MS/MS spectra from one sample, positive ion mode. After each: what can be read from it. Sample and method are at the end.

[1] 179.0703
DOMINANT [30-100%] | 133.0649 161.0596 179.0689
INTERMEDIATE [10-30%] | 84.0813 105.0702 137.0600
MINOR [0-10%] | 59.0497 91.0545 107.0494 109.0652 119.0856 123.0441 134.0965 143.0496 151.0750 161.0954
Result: C10H11O3+ fits the precursor and fragments; [M+H]+ of C10H10O3. Structure not assigned. Retention 2.3 min.
Assigned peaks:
- 179.0689 precursor
- 161.0596 C10H9O2+ loss of H2O
- 151.0750 C9H11O2+ loss of CO
- 137.0600 C8H9O2+ loss of C2H2O
- 133.0649 C9H9O+ loss of CH2O2
- 123.0441 C7H7O2+ loss of C3H4O
- 105.0702 C8H9+ loss of C2H2O3
- 91.0545 C7H7+ loss of C3H4O3

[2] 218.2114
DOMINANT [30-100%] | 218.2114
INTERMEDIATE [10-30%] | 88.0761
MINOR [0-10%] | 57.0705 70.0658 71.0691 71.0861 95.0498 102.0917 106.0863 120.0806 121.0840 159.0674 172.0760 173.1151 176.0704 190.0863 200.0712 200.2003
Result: Likely formula C12H27NO2 ([M+H]+, ion C12H28NO2+). Retention 2.3 min.
Assigned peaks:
- 218.2114 precursor
- 200.2003 C12H26NO+ loss of H2O
- 106.0863 C4H12NO2+
- 102.0917 C5H12NO+
- 88.0761 C4H10NO+
- 71.0861 C5H11+
- 70.0658 C4H8N+
- 57.0705 C4H9+
Chance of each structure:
- 2-[2-hydroxyethyl(octyl)amino]ethanol, CCCCCCCCN(CCO)CCO as [M+H]+: 34%
- Dodecanoic acid, CCCCCCCCCCCC(=O)O as [M+NH4]+: 31%
- other: 35%

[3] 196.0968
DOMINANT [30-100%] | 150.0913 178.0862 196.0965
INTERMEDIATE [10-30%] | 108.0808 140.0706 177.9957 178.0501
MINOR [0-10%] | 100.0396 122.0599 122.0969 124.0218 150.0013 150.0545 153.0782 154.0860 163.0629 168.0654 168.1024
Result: Ion formula C10H14NO3+; adduct and structure open. Retention 2.2 min.
Assigned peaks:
- 196.0965 precursor
- 178.0862 C10H12NO2+ loss of H2O
- 168.1024 C9H14NO2+ loss of CO
- 168.0654 C8H10NO3+ loss of C2H4
- 150.0913 C9H12NO+ loss of CH2O2
- 150.0545 C8H8NO2+ loss of C2H6O
- 140.0706 C7H10NO2+ loss of C3H4O
- 122.0599 C7H8NO+ loss of C3H6O2
- 108.0808 C7H10N+ loss of C3H4O3
- 100.0396 C4H6NO2+ loss of C6H8O

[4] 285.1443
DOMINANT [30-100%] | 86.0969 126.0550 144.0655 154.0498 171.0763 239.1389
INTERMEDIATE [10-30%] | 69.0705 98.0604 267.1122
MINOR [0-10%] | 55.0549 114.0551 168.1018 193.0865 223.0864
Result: Best ion formula, uncertain: C13H21N2O5+. Retention 2.4 min.
Assigned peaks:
- 239.1389 C12H19N2O3+ loss of CH2O2
- 171.0763 C7H11N2O3+
- 168.1018 C9H14NO2+
- 154.0498 C7H8NO3+
- 144.0655 C6H10NO3+
- 126.0550 C6H8NO2+
- 114.0551 C5H8NO2+
- 98.0604 C5H8NO+
- 86.0969 C5H12N+
- 69.0705 C5H9+
- 55.0549 C4H7+
Chance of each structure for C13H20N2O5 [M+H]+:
- CCC(C)C(NC(=O)CCN1C(=O)CCC1=O)C(=O)O: 6%
- CCC(C)C(NC(=O)C(C)N1C(=O)CCC1=O)C(=O)O: 4%
- other: 90%

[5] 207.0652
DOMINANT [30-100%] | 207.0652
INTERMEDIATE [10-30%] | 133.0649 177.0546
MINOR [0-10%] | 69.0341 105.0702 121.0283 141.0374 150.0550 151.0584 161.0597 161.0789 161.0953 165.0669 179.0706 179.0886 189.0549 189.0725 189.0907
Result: Likely formula C11H10O4 ([M+H]+, ion C11H11O4+). Retention 2.3 min.
Assigned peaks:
- 207.0652 precursor
- 189.0549 C11H9O3+ loss of H2O
- 179.0706 C10H11O3+ loss of CO
- 177.0546 C10H9O3+ loss of CH2O
- 161.0597 C10H9O2+ loss of CH2O2
- 133.0649 C9H9O+ loss of C2H2O3
- 121.0283 C7H5O2+ loss of C4H6O2
- 105.0702 C8H9+

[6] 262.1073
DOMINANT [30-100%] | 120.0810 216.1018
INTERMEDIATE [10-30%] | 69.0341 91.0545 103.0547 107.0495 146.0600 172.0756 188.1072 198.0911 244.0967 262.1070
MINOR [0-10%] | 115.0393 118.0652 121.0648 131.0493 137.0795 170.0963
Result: Ion formula C14H16NO4+; adduct and structure open. Likely class: Carboxylic acids and derivatives. Retention 2.2 min.
Assigned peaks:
- 262.1070 precursor
- 244.0967 C14H14NO3+ loss of H2O
- 216.1018 C13H14NO2+ loss of CH2O2
- 198.0911 C13H12NO+ loss of CH2O2 + H2O
- 188.1072 C12H14NO+ loss of C2H2O3
- 172.0756 C11H10NO+ loss of C3H6O3
- 170.0963 C12H12N+ loss of C2H4O4
- 146.0600 C9H8NO+
- 131.0493 C9H7O+
- 121.0648 C8H9O+
- 120.0810 C8H10N+
- 118.0652 C8H8N+
- 115.0393 C5H7O3+
- 107.0495 C7H7O+
- 103.0547 C8H7+
- 91.0545 C7H7+
- 69.0341 C4H5O+
Chance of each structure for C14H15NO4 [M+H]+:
- CC1CC(=O)N(C(Cc2ccccc2)C(=O)O)C1=O: 16%
- other: 84%

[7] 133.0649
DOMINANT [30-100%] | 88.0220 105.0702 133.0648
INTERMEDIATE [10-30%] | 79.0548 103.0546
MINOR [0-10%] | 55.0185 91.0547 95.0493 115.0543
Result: Ion formula C9H9O+; adduct and structure open. Retention 2.2 min.
Assigned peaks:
- 133.0648 precursor
- 115.0543 C9H7+ loss of H2O
- 105.0702 C8H9+ loss of CO
- 103.0546 C8H7+ loss of CH2O
- 95.0493 C6H7O+ loss of C3H2
- 91.0547 C7H7+ loss of C2H2O
- 79.0548 C6H7+ loss of C3H2O
- 55.0185 C3H3O+ loss of C6H6

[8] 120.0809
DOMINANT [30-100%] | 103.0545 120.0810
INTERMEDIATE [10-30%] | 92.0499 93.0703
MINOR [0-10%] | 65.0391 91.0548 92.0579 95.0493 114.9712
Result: Ion formula C8H10N+; adduct and structure open. May be an in-source fragment. Retention 2.2 min.
Assigned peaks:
- 120.0810 precursor
- 103.0545 C8H7+ loss of NH3
- 93.0703 C7H9+ loss of HCN
- 92.0499 C6H6N+ loss of C2H4
- 91.0548 C7H7+ loss of CH3N
- 65.0391 C5H5+ loss of C3H5N

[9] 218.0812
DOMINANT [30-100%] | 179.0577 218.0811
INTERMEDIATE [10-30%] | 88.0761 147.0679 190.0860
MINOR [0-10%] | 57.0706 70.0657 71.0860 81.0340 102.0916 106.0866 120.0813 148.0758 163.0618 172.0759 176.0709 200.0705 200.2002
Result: Ion formula C12H12NO3+; adduct and structure open. Retention 2.4 min.
Assigned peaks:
- 218.0811 precursor
- 200.0705 C12H10NO2+ loss of H2O
- 190.0860 C11H12NO2+ loss of CO
- 179.0577 C9H9NO3+•
- 176.0709 C10H10NO2+ loss of C2H2O
- 172.0759 C11H10NO+ loss of CH2O2
- 148.0758 C9H10NO+ loss of C3H2O2
- 147.0679 C9H9NO+•
- 120.0813 C8H10N+ loss of C4H2O3
- 81.0340 C5H5O+
- 70.0657 C4H8N+

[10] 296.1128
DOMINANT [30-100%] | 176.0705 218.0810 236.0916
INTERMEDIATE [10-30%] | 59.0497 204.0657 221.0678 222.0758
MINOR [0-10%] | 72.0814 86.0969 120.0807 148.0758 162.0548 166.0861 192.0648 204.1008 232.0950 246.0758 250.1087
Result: Likely formula C14H17NO6 ([M+H]+, ion C14H18NO6+). Retention 2.2 min.
Assigned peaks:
- 250.1087 C13H16NO4+ loss of CH2O2
- 246.0758 C13H12NO4+ loss of CH6O2
- 236.0916 C12H14NO4+ loss of C2H4O2
- 222.0758 C11H12NO4+ loss of C3H6O2
- 221.0678 C11H11NO4+•
- 218.0810 C12H12NO3+ loss of C2H6O3
- 204.0657 C11H10NO3+ loss of C3H8O3
- 176.0705 C10H10NO2+
- 166.0861 C9H12NO2+
- 162.0548 C9H8NO2+
- 148.0758 C9H10NO+
- 120.0807 C8H10N+
- 86.0969 C5H12N+
- 72.0814 C4H10N+
- 59.0497 C3H7O+

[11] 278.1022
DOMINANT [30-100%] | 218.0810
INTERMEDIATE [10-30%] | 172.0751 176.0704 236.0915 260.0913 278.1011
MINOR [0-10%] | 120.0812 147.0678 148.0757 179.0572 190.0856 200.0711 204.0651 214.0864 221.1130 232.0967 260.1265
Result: Ion formula C14H16NO5+; adduct and structure open. Retention 2.4 min.
Assigned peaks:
- 278.1011 precursor
- 260.0913 C14H14NO4+ loss of H2O
- 236.0915 C12H14NO4+ loss of C2H2O
- 232.0967 C13H14NO3+ loss of CH2O2
- 218.0810 C12H12NO3+ loss of C2H4O2
- 214.0864 C13H12NO2+ loss of CH2O2 + H2O
- 200.0711 C12H10NO2+ loss of C2H6O3
- 176.0704 C10H10NO2+
- 172.0751 C11H10NO+
- 148.0757 C9H10NO+
- 120.0812 C8H10N+

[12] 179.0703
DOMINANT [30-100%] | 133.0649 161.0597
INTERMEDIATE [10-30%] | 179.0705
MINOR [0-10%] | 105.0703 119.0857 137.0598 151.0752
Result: Likely formula C10H10O3 ([M+H]+, ion C10H11O3+). Retention 2.2 min.
Assigned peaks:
- 179.0705 precursor
- 161.0597 C10H9O2+ loss of H2O
- 133.0649 C9H9O+ loss of CH2O2
- 105.0703 C8H9+ loss of C2H2O3

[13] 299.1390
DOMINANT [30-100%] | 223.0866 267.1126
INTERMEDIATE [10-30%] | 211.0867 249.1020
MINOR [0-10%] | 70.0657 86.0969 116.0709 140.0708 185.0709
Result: Likely formula C17H18N2O3 ([M+H]+, ion C17H19N2O3+). Likely class: Harmala alkaloids. Retention 2.2 min.
Assigned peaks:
- 267.1126 C16H15N2O2+ loss of CH4O
- 249.1020 C16H13N2O+ loss of CH6O2
- 223.0866 C14H11N2O+ loss of C3H8O2
- 211.0867 C13H11N2O+ loss of C4H8O2
- 185.0709 C11H9N2O+
- 116.0709 C5H10NO2+
- 86.0969 C5H12N+

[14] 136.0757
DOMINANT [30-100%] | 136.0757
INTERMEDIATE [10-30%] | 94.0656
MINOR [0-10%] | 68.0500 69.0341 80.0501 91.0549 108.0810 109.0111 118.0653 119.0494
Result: Ion formula C8H10NO+; adduct and structure open. Retention 2.2 min.
Assigned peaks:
- 136.0757 precursor
- 119.0494 C8H7O+ loss of NH3
- 118.0653 C8H8N+ loss of H2O
- 108.0810 C7H10N+ loss of CO
- 94.0656 C6H8N+ loss of C2H2O
- 91.0549 C7H7+ loss of CH3NO
- 80.0501 C5H6N+ loss of C3H4O
- 69.0341 C4H5O+ loss of C4H5N
- 68.0500 C4H6N+ loss of C4H4O

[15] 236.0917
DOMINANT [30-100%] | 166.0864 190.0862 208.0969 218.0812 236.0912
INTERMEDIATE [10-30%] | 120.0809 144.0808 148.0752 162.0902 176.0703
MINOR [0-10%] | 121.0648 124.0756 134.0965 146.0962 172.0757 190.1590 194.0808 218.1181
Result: Likely formula C12H13NO4 ([M+H]+, ion C12H14NO4+). Retention 2.3 min.
Assigned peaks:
- 236.0912 precursor
- 218.0812 C12H12NO3+ loss of H2O
- 208.0969 C11H14NO3+ loss of CO
- 194.0808 C10H12NO3+ loss of C2H2O
- 190.0862 C11H12NO2+ loss of CH2O2
- 176.0703 C10H10NO2+ loss of C2H4O2
- 172.0757 C11H10NO+ loss of CH2O2 + H2O
- 166.0864 C9H12NO2+ loss of C3H2O2
- 148.0752 C9H10NO+ loss of C3H4O3
- 146.0962 C10H12N+ loss of C2H2O4
- 144.0808 C10H10N+ loss of C2H4O4
- 134.0965 C9H12N+
- 124.0756 C7H10NO+
- 120.0809 C8H10N+
Chance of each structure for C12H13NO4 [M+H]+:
- 2-(2-oxopropanoylamino)-3-phenylpropanoic acid, CC(=O)C(=O)NC(Cc1ccccc1)C(=O)O: 26%
- other: 74%

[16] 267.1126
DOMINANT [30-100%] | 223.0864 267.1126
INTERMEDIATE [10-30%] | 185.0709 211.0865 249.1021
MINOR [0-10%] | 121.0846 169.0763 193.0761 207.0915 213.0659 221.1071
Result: Ion formula C16H15N2O2+; adduct and structure open. Retention 2.2 min.
Assigned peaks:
- 267.1126 precursor
- 249.1021 C16H13N2O+ loss of H2O
- 223.0864 C14H11N2O+ loss of C2H4O
- 221.1071 C15H13N2+ loss of CH2O2
- 213.0659 C12H9N2O2+ loss of C4H6
- 211.0865 C13H11N2O+ loss of C3H4O
- 207.0915 C14H11N2+ loss of C2H4O2
- 185.0709 C11H9N2O+ loss of C5H6O
- 169.0763 C11H9N2+ loss of C5H6O2

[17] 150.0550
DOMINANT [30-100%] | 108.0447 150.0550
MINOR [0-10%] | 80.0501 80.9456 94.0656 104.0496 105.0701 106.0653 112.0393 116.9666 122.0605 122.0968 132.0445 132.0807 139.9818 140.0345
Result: Ion formula C8H8NO2+; adduct and structure open. Retention 2.3 min.
Assigned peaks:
- 150.0550 precursor
- 132.0445 C8H6NO+ loss of H2O
- 122.0605 C7H8NO+ loss of CO
- 108.0447 C6H6NO+ loss of C2H2O
- 106.0653 C7H8N+ loss of CO2
- 94.0656 C6H8N+ loss of C2O2
- 80.0501 C5H6N+ loss of C3H2O2

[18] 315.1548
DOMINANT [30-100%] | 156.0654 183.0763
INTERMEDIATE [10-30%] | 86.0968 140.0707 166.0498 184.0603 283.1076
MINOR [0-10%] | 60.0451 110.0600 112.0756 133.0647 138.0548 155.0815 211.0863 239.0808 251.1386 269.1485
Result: Best ion formula, uncertain: C14H23N2O6+. Retention 2.4 min.
Assigned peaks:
- 211.0863 C13H11N2O+
- 184.0603 C8H10NO4+
- 183.0763 C8H11N2O3+
- 166.0498 C8H8NO3+
- 156.0654 C7H10NO3+
- 140.0707 C7H10NO2+
- 138.0548 C7H8NO2+
- 133.0647 C9H9O+
- 110.0600 C6H8NO+
- 86.0968 C5H12N+
- 60.0451 C2H6NO+

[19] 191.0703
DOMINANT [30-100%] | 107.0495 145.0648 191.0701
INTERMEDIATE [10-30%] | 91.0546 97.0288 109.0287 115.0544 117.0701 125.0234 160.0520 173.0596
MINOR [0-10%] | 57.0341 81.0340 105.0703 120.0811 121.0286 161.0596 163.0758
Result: Ion formula C11H11O3+; adduct and structure open. Retention 2.2 min.
Assigned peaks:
- 191.0701 precursor
- 173.0596 C11H9O2+ loss of H2O
- 163.0758 C10H11O2+ loss of CO
- 161.0596 C10H9O2+ loss of CH2O
- 160.0520 C10H8O2+•
- 145.0648 C10H9O+ loss of CH2O2
- 125.0234 C6H5O3+ loss of C5H6
- 121.0286 C7H5O2+ loss of C4H6O
- 117.0701 C9H9+ loss of C2H2O3
- 115.0544 C9H7+ loss of C2H4O3
- 109.0287 C6H5O2+ loss of C5H6O
- 107.0495 C7H7O+ loss of C4H4O2
- 105.0703 C8H9+ loss of C3H2O3
- 97.0288 C5H5O2+ loss of C6H6O
- 91.0546 C7H7+
- 81.0340 C5H5O+
- 57.0341 C3H5O+

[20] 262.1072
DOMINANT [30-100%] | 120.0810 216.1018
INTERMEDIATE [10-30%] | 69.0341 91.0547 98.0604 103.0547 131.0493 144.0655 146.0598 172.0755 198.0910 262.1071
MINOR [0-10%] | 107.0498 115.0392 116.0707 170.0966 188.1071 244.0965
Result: Ion formula C14H16NO4+; adduct and structure open. Likely class: Carboxylic acids and derivatives. Retention 2.3 min.
Assigned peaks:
- 262.1071 precursor
- 244.0965 C14H14NO3+ loss of H2O
- 216.1018 C13H14NO2+ loss of CH2O2
- 198.0910 C13H12NO+ loss of CH2O2 + H2O
- 188.1071 C12H14NO+ loss of C2H2O3
- 172.0755 C11H10NO+ loss of C3H6O3
- 170.0966 C12H12N+ loss of C2H4O4
- 146.0598 C9H8NO+
- 144.0655 C6H10NO3+
- 131.0493 C9H7O+
- 120.0810 C8H10N+
- 116.0707 C5H10NO2+
- 115.0392 C5H7O3+
- 107.0498 C7H7O+
- 103.0547 C8H7+
- 98.0604 C5H8NO+
- 91.0547 C7H7+
- 69.0341 C4H5O+
Chance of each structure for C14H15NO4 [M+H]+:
- CC1CC(=O)N(C(Cc2ccccc2)C(=O)O)C1=O: 15%
- other: 85%

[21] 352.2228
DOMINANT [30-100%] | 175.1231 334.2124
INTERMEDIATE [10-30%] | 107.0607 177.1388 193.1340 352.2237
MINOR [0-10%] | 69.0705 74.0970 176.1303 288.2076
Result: Likely formula C18H29N3O4 ([M+H]+, ion C18H30N3O4+). Likely class: Carboxylic acids and derivatives. Retention 2.3 min.
Assigned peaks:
- 352.2237 precursor
- 334.2124 C18H28N3O3+ loss of H2O
- 288.2076 C17H26N3O+ loss of CH2O2 + H2O
- 193.1340 C11H17N2O+
- 177.1388 C11H17N2+
- 175.1231 C11H15N2+
- 107.0607 C6H7N2+
- 69.0705 C5H9+

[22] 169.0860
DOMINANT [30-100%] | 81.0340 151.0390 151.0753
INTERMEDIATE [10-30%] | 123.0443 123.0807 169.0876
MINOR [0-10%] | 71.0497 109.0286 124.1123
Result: Likely formula C9H12O3 ([M+H]+, ion C9H13O3+). Retention 2.2 min.
Assigned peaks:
- 169.0876 precursor
- 151.0753 C9H11O2+ loss of H2O
- 123.0807 C8H11O+ loss of CH2O2
- 123.0443 C7H7O2+ loss of C2H6O
- 109.0286 C6H5O2+ loss of C3H8O
- 81.0340 C5H5O+ loss of C4H8O2
Chance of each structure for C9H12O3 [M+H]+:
- Furfuryl butyrate, CCCC(=O)OCc1ccco1: 34%
- other: 66%

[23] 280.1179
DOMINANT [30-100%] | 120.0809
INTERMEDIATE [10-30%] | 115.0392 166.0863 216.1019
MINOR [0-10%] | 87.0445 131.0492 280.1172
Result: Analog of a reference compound (CCC(=O)NC(Cc1ccccc1)C(=O)O); mass difference +58.0055, +C2H2O2. Likely C14H17NO5, observed as [M+H]+. The formula is firmer than the structure. Retention 2.3 min.
Assigned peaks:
- 280.1172 precursor
- 166.0863 C9H12NO2+
- 131.0492 C9H7O+
- 120.0809 C8H10N+
- 115.0392 C5H7O3+

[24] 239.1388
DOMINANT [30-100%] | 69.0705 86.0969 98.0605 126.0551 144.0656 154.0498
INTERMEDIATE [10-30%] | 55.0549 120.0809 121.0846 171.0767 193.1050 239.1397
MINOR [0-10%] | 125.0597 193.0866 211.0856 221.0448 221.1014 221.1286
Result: Best ion formula, uncertain: C12H19N2O3+. Likely class: Carboxylic acids and derivatives. Retention 2.3 min.
Assigned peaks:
- 239.1397 precursor
- 193.0866 C11H13O3+ loss of CH6N2
- 171.0767 C7H11N2O3+ loss of C5H8
- 154.0498 C7H8NO3+ loss of C5H11N
- 144.0656 C6H10NO3+ loss of C6H9N
- 126.0551 C6H8NO2+
- 120.0809 C8H10N+
- 98.0605 C5H8NO+
- 86.0969 C5H12N+
- 69.0705 C5H9+
- 55.0549 C4H7+

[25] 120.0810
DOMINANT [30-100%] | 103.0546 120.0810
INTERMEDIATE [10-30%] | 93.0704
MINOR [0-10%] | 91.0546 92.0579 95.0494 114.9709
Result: Ion formula C8H10N+; adduct and structure open. May be an in-source fragment. Retention 2.3 min.
Assigned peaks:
- 120.0810 precursor
- 103.0546 C8H7+ loss of NH3
- 93.0704 C7H9+ loss of HCN
- 91.0546 C7H7+ loss of CH3N

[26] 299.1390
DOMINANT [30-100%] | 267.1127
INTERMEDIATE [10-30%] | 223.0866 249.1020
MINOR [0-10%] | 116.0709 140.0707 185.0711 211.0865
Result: Likely formula C17H18N2O3 ([M+H]+, ion C17H19N2O3+). Likely class: Harmala alkaloids. Retention 2.3 min.
Assigned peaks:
- 267.1127 C16H15N2O2+ loss of CH4O
- 249.1020 C16H13N2O+ loss of CH6O2
- 223.0866 C14H11N2O+ loss of C3H8O2
- 211.0865 C13H11N2O+ loss of C4H8O2
- 185.0711 C11H9N2O+
- 116.0709 C5H10NO2+

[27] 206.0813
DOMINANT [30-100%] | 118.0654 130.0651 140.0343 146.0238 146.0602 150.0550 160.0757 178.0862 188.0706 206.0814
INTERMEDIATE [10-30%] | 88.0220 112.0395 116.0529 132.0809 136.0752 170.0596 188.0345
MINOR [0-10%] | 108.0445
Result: Ion formula C11H12NO3+; adduct and structure open. Retention 2.3 min.
Assigned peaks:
- 206.0814 precursor
- 188.0706 C11H10NO2+ loss of H2O
- 178.0862 C10H12NO2+ loss of CO
- 170.0596 C11H8NO+ loss of 2 H2O
- 160.0757 C10H10NO+ loss of CH2O2
- 150.0550 C8H8NO2+ loss of C3H4O
- 146.0602 C9H8NO+ loss of C2H4O2
- 140.0343 C6H6NO3+ loss of C5H6
- 136.0752 C8H10NO+ loss of C3H2O2
- 132.0809 C9H10N+ loss of C2H2O3
- 130.0651 C9H8N+ loss of C2H4O3
- 118.0654 C8H8N+ loss of C3H4O3
- 112.0395 C5H6NO2+ loss of C6H6O
- 108.0445 C6H6NO+ loss of C5H6O2

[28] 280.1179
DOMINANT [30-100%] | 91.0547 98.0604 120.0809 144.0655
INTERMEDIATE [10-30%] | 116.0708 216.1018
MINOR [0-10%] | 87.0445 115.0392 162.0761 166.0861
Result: Likely formula C14H17NO5 ([M+H]+, ion C14H18NO5+). Likely class: Carboxylic acids and derivatives. Retention 2.4 min.
Assigned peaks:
- 216.1018 C13H14NO2+ loss of CH2O2 + H2O
- 166.0861 C9H12NO2+
- 162.0761 C6H12NO4+
- 144.0655 C6H10NO3+
- 120.0809 C8H10N+
- 116.0708 C5H10NO2+
- 115.0392 C5H7O3+
- 98.0604 C5H8NO+
- 91.0547 C7H7+
- 87.0445 C4H7O2+
Chance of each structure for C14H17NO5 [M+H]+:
- 2-[(2-phenylacetyl)amino]hexanedioic acid, O=C(O)CCCC(NC(=O)Cc1ccccc1)C(=O)O: 17%
- 5-[[(1S)-1-carboxy-2-phenylethyl]amino]-5-oxopentanoic acid, O=C(O)CCCC(=O)NC(Cc1ccccc1)C(=O)O: 3%
- other: 80%

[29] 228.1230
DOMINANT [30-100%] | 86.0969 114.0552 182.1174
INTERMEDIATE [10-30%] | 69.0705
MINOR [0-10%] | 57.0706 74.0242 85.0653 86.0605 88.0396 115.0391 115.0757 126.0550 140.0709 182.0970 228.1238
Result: Ion formula C11H18NO4+; adduct and structure open. Likely class: Carboxylic acids and derivatives. Retention 2.4 min.
Assigned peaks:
- 228.1238 precursor
- 182.1174 C10H16NO2+ loss of CH2O2
- 115.0757 C6H11O2+
- 115.0391 C5H7O3+
- 114.0552 C5H8NO2+
- 86.0969 C5H12N+
- 86.0605 C4H8NO+
- 69.0705 C5H9+
- 57.0706 C4H9+
Chance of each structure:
- CCC(C)C(C(=O)O)N1C(=O)CC(C)C1=O as [M+H]+: 6%
- CCC(C)C(NC(=O)C(C)CC(=O)O)C(=O)O as [M+H-H2O]+ (in silico): 4%
- other: 90%

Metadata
Organisms in the study include: Botrytis cinerea, Bacillus subtilis
Mass spectrometer: Q Exactive HF
Preparation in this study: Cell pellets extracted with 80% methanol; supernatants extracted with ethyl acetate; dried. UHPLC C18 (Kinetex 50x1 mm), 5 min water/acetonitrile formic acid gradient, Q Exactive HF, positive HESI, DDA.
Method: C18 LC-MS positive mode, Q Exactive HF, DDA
Dataset: Botrytis-Bacillus - Interaction
